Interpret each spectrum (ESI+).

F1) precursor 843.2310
strong (>30%): 343.0788 [C16H16NaO7+] 843.2318 [precursor]
medium (5-30%): 177.0567 329.0888 [C14H17O9+] 344.0891 [C18H16O7+•] 537.1395 538.1493
weak (<5%): 109.0296 [C6H5O2+] 112.0606 127.0409 154.1991 155.0691 [C6H12NaO3+] 390.3733 468.8899
Result: Smiglaside C (Not validated), COc1cc(C=CC(=O)OCC2OC(CO)(OC3OC(COC(C)=O)C(OC(C)=O)C(O)C3OC(C)=O)C(OC(=O)C=Cc3ccc(O)c(OC)c3)C2O)ccc1O or a close isomer (C38H44O20, [M+Na]+). Class: Carboxylic acids and derivatives. Elutes at 3.7 min.
Chance of each structure for C38H44O20 [M+Na]+: Smiglaside C (Not validated), COc1cc(C=CC(=O)OCC2OC(CO)(OC3OC(COC(C)=O)C(OC(C)=O)C(O)C3OC(C)=O)C(OC(=O)C=Cc3ccc(O)c(OC)c3)C2O)ccc1O (42%); COc1cc(C=CC(=O)OCC2OC(COC(C)=O)(OC3OC(COC(C)=O)C(O)C(O)C3OC(C)=O)C(OC(=O)C=Cc3ccc(O)c(OC)c3)C2O)ccc1O (4%); none of these (54%)

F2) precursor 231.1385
strong (>30%): 87.0446 [C4H7O2+] 172.0968
medium (5-30%): 86.0607 91.0548 [C7H7+] 137.0598 [C8H9O2+ (C7H10 lost)] 158.0814 187.1485 [C14H19+ (CO2 lost)] 231.1380 [precursor]
weak (<5%): 109.1016 [C8H13+] 119.0495 [C8H7O+] 145.1013 [C11H13+ (C4H6O2 lost)] 173.0998 185.1323 [C14H17+ (CH2O2 lost)] 213.1279 [C15H17O+ (H2O lost)]
Result: Composition C15H19O2+; not identified further. Elutes at 3.6 min.
Chance of each structure: Dehydrocostus lactone, C=C1C(=O)OC2C1CCC(=C)C1CCC(=C)C12 as [M+H]+ (8%); Atractylenolide III, C=C1CCCC2(C)CC3(O)OC(=O)C(C)=C3CC12 as [M+H-H2O]+ (4%); C=C1C(=O)OC2C1CCC1(C)C3CC3C(=C)C21 as [M+H]+ (3%); none of these (85%)

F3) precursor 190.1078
strong (>30%): 87.0446 [C4H7O2+] 130.0864 [C6H12NO2+ (C2H4O2 lost)]
medium (5-30%): 105.9635 131.0906 173.1326 190.1075 [precursor]
weak (<5%): 88.0482 88.0763 [C4H10NO+] 109.1014 121.1013 133.1014 135.0807 167.9792
Result: Composition C8H16NO4+; not identified further. Class: Carboxylic acids and derivatives. Elutes at 3.2 min.

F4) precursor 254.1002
strong (>30%): 87.0447 [C4H7O2+] 172.0968 [C8H14NO3+ (C2H3NaO2 lost)]
medium (5-30%): 95.0870 101.0611 173.1028 186.1133 [C9H16NO3+ (CHNaO2 lost)] 232.9317 250.9422 254.0998 [precursor]
Result: Ion C10H17NNaO5+, likely [M+Na]+ of C10H17NO5; structure open. Class: Carboxylic acids and derivatives. This ion alone may not settle the call. Elutes at 3.2 min.

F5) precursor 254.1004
strong (>30%): 87.0447 [C4H7O2+] 172.0968 [C8H14NO3+ (C2H3NaO2 lost)]
medium (5-30%): 81.0714 101.0611 173.1029 186.1155 232.9314 254.1043
weak (<5%): 194.0817 [C10H12NO3+ (H5NaO2 lost)] 236.1673
Result: Ion C10H17NNaO5+, likely [M+Na]+ of C10H17NO5; structure open. Class: Carboxylic acids and derivatives. This ion alone may not settle the call. Elutes at 3.5 min.

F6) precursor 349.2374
strong (>30%): 81.0704 [C6H9+] 93.0704 [C7H9+] 109.1016 [C8H13+] 133.1013 [C10H13+] 173.1174 195.1379 275.2004 [C18H27O2+ (C3H6O2 lost)]
medium (5-30%): 79.0555 83.0861 [C6H11+] 95.0860 [C7H11+] 105.0705 [C8H9+] 107.0870 119.0858 [C9H11+] 121.1012 [C9H13+] 131.0855 [C10H11+] 135.1184 145.1030 147.1169 [C11H15+] 149.1324 [C11H17+] 155.1063 159.1167 [C12H15+] 161.1344 163.1122 [C11H15O+] 174.1210 213.1514 257.1895 [C18H25O+ (C3H8O3 lost)] 276.2086 277.2159
Result: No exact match. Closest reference: FA 18:2;O3 ([M+H-2H2O]+ 293.2111), shifted by +56.0262 (+C3H4O). That gives C21H33O4+. Treat the relationship as a lead only. Elutes at 3.8 min.

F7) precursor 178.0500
strong (>30%): 150.0550 [C8H8NO2+ (CO lost)] 178.0498 [precursor]
medium (5-30%): 95.0496 [C6H7O+ (C3HNO2 lost)] 119.0493 [C8H7O+ (CHNO2 lost)] 122.0603 [C7H8NO+ (C2O2 lost)] 135.0315 151.0585
weak (<5%): 147.0439
Result: Composition C9H8NO3+; not identified further. Elutes at 3.4 min.

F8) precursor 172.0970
strong (>30%): 87.0446 [C4H7O2+ (C4H7NO lost)]
medium (5-30%): 88.0480 100.1125 [C6H14N+ (C2O3 lost)] 155.0705 [C8H11O3+ (NH3 lost)] 172.0969 [precursor]
weak (<5%): 111.0445 [C6H7O2+ (C2H7NO lost)] 128.1436
Result: Composition C8H14NO3+; not identified further. Elutes at 3.2 min.

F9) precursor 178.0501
strong (>30%): 150.0550 [C8H8NO2+ (CO lost)]
medium (5-30%): 95.0497 [C6H7O+ (C3HNO2 lost)] 119.0494 [C8H7O+ (CHNO2 lost)] 122.0602 [C7H8NO+ (C2O2 lost)] 135.0314 151.0585 178.0498 [precursor]
weak (<5%): 91.0549 [C7H7+ (C2HNO3 lost)]
Result: Composition C9H8NO3+; not identified further. Elutes at 3.7 min.

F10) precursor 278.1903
strong (>30%): 233.1323 [C18H17+ (C2H7N lost)] 278.1902 [precursor]
medium (5-30%): 84.0813 [C5H10N+] 91.0547 [C7H7+] 105.0703 [C8H9+] 117.0701 [C9H9+] 155.0854 [C12H11+] 191.0854 [C15H11+ (C5H13N lost)] 205.1011 [C16H13+ (C4H11N lost)] 218.1089 [C17H14+•] 234.1357
weak (<5%): 92.0580 106.0736 118.0734 129.0699 [C10H9+] 178.0775 179.0853 [C14H11+ (C6H13N lost)] 192.0891 204.0931
Result: Composition C20H24N+; not identified further. Class: Dibenzocycloheptenes. Elutes at 3.8 min.

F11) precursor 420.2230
strong (>30%): 81.0705 [C6H9+]
medium (5-30%): 82.0738 85.0290 [C4H5O2+] 95.0860 [C7H11+] 97.0289 [C5H5O2+] 105.0186 [C3H5O4+] 127.0391 [C6H7O3+] 137.1325 [C10H17+] 145.0496 [C6H9O4+] 177.0546 [C10H9O3+]
weak (<5%): 79.0550 [C6H7+] 138.1358
Result: Ion C19H34NO9+, likely [M+NH4]+ of C19H30O9; structure open. Elutes at 3.7 min.
Chance of each structure for C19H30O9 [M+NH4]+: C=CC(C)(CCC=C(C)C)OC1OC(COC(=O)CC(=O)O)C(O)C(O)C1O (44%); CC(C)=CCCC(C)=CCOC1OC(COC(=O)CC(=O)O)C(O)C(O)C1O (33%); none of these (23%)

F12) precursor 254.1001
strong (>30%): 87.0446 [C4H7O2+] 172.0968 [C8H14NO3+ (C2H3NaO2 lost)]
medium (5-30%): 84.9611 101.0612 173.1003 186.1151 194.0812 [C10H12NO3+ (H5NaO2 lost)] 250.9423 254.0997 [precursor]
Result: Ion C10H17NNaO5+, likely [M+Na]+ of C10H17NO5; structure open. Class: Carboxylic acids and derivatives. This ion alone may not settle the call. Elutes at 3.6 min.

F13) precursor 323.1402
strong (>30%): 147.0440 [C9H7O2+ coumaroyl acylium]
medium (5-30%): 119.0494 [C8H7O+ (piece *C=Cc1ccc(O)cc1)] 148.0473 159.0918 [C10H11N2+] 160.0756 [C10H10NO+ (piece *CCc1c[nH]c2ccc(O)cc12)] 163.0388 [C9H7O3+] 177.1023 [C10H13N2O+ (piece *NCCc1c[nH]c2ccc(O)cc12)]
Result: C19H18N2O3, seen as [M+H]+; assigned to N-(p-Coumaroyl) serotonin, O=C(C=Cc1ccc(O)cc1)NCCc1c[nH]c2ccc(O)cc12. Class: Indoles and derivatives. Elutes at 3.1 min.
Chance of each structure for C19H18N2O3 [M+H]+: N-(p-Coumaroyl) serotonin, O=C(C=Cc1ccc(O)cc1)NCCc1c[nH]c2ccc(O)cc12 (92%); none of these (8%)

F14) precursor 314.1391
strong (>30%): 121.0650 [C8H9O+ (piece *CCc1ccc(O)cc1)] 177.0547 [C10H9O3+]
medium (5-30%): 145.0284 [C9H5O2+] 178.0580 314.1385 [precursor]
Result: [M+H]+, C18H19NO4, COc1cc(C=CC(O)=NCCc2ccc(O)cc2)ccc1O, feruloyltyramine [level 2] Stereochemistry is not determined. (Benzenoids > Phenols). Elutes at 3.2 min.

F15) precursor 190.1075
strong (>30%): 87.0446 [C4H7O2+] 119.0494 [C8H7O+ (H9NO3 lost)] 130.0864 [C6H12NO2+ (C2H4O2 lost)]
medium (5-30%): 88.0762 [C4H10NO+] 190.1077 [precursor]
weak (<5%): 88.0478 105.9632
Result: Composition C8H16NO4+; not identified further. Class: Carboxylic acids and derivatives. Elutes at 3.9 min.

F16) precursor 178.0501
strong (>30%): 150.0550 [C8H8NO2+ (CO lost)] 178.0498 [precursor]
medium (5-30%): 95.0497 [C6H7O+ (C3HNO2 lost)] 119.0494 [C8H7O+ (CHNO2 lost)] 122.0602 [C7H8NO+ (C2O2 lost)] 135.0315 151.0583
Result: Composition C9H8NO3+; not identified further. Elutes at 3.5 min.

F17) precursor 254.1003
strong (>30%): 87.0447 [C4H7O2+] 172.0968 [C8H14NO3+ (C2H3NaO2 lost)]
medium (5-30%): 101.0613 173.1004 186.1122 [C9H16NO3+ (CHNaO2 lost)] 194.0812 [C10H12NO3+ (H5NaO2 lost)] 232.9319 254.1000 [precursor]
Result: Ion C10H17NNaO5+, likely [M+Na]+ of C10H17NO5; structure open. Class: Carboxylic acids and derivatives. This ion alone may not settle the call. Elutes at 3.7 min.

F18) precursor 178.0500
strong (>30%): 150.0550 [C8H8NO2+ (CO lost)] 178.0498 [precursor]
medium (5-30%): 95.0496 [C6H7O+ (C3HNO2 lost)] 119.0493 [C8H7O+ (CHNO2 lost)] 122.0602 [C7H8NO+ (C2O2 lost)] 135.0314 145.0284 151.0584
Result: Composition C9H8NO3+; not identified further. Elutes at 3.2 min.

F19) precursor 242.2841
strong (>30%): 242.2840 [precursor]
medium (5-30%): 142.1590 [C9H20N+] 186.2216 [C12H28N+ (C4H8 lost)]
weak (<5%): 95.0871 100.1135 119.0870 161.1345 184.2061 [C12H26N+ (C4H10 lost)]
Result: C16H36N, seen as [M]+; assigned to Tetrabutylammonium, CCCC[N+](CCCC)(CCCC)CCCC. Class: Organonitrogen compounds. Elutes at 3.9 min.
Chance of each structure for C16H36N [M]+: Tetrabutylammonium, CCCC[N+](CCCC)(CCCC)CCCC (94%); none of these (6%)

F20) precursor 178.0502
strong (>30%): 150.0550 [C8H8NO2+ (CO lost)] 178.0499 [precursor]
medium (5-30%): 95.0496 [C6H7O+ (C3HNO2 lost)] 119.0493 [C8H7O+ (CHNO2 lost)] 122.0603 [C7H8NO+ (C2O2 lost)] 135.0316 151.0585
Result: Composition C9H8NO3+; not identified further. Elutes at 3.3 min.

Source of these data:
Organism: Zea mays
Instrument: Q-Exactive
Run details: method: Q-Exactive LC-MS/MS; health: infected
Title: 3D-Maize I
